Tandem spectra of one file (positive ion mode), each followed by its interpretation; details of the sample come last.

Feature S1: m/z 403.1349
Strong (10-100%): m/z 129.1023 [C6H13N2O+]	132.1020 [C6H14NO2+]	166.0500 [C8H8NO3+]	185.1650	201.1233 [C9H17N2O3+]	225.1237 [C11H17N2O3+]	288.2031	290.1466	341.1347 [C15H21N2O7+ (loss of CH2O3)]	356.1821	403.1358 [C16H23N2O10+ precursor]
Weak (0-10%): m/z 130.0863 [C6H12NO2+]	175.1189	197.1284 [C10H17N2O2+]	210.0398 [C9H8NO5+]	213.1233 [C10H17N2O3+]	228.0505 [C9H10NO6+]	228.0984	241.1187 [C11H17N2O4+]	251.1391 [C13H19N2O3+]	323.1240 [C15H19N2O6+ (loss of CH4O4)]	357.1289 [C15H21N2O8+ (loss of CH2O2)]
Annotation: Best formula C16H22N2O10 as [M+H]+; not identified further. Retention 0.6 min.

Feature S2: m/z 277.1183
Strong (10-100%): m/z 152.0708 [C8H10NO2+]	155.0816 [C7H11N2O2+]	277.1186 [C14H17N2O4+ precursor]
Weak (0-10%): m/z 113.0710	115.0868	123.0441 [C7H7O2+]	130.0863 [C6H12NO2+]	153.0661	153.0741	154.0739	157.0499	163.0391	183.0290	204.1022	206.0813	213.0076	213.9231	214.0711	231.1131 [C13H15N2O2+ (loss of CH2O2)]	232.0609	249.1236 [C13H17N2O3+ (loss of CO)]	259.1444
Annotation: Ion formula C14H17N2O4+; adduct and structure open. Retention 0.9 min.

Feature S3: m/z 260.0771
Strong (10-100%): m/z 102.0550 [C4H8NO2+]	102.0914	113.0234 [C5H5O3+]	120.0656 [C4H10NO3+]	126.0550 [C6H8NO2+]	150.0551 [C8H8NO2+]	152.0343 [C7H6NO3+]	152.0707 [C8H10NO2+]	154.0500 [C7H8NO3+]	168.0656 [C8H10NO3+ (loss of C2H4O4)]	170.0449 [C7H8NO4+ (loss of C3H6O3)]	172.0605 [C7H10NO4+ (loss of C3H4O3)]	172.9524	178.0500 [C9H8NO3+ (loss of CH6O4)]	195.9683	196.0605 [C9H10NO4+ (loss of CH2O2 + H2O)]	197.1285	198.0397 [C8H8NO5+ (loss of C2H6O2)]	201.1234	214.0711 [C9H12NO5+ (loss of CH2O2)]	216.0505 [C8H10NO6+ (loss of C2H4O)]	224.0556 [C10H10NO5+ (loss of 2 H2O)]
Annotation: Ion formula C10H14NO7+; adduct and structure open. Retention 1.6 min.

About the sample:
Source: Streptomyces sp. BK387
Instrument: Q Exactive
Extract: methanol-water (1:1)
Method: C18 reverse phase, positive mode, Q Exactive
Strain: Streptomyces sp. BK387
Medium: R2A
Material: culture supernatant
Study: Populus trees 153 microbial isolates
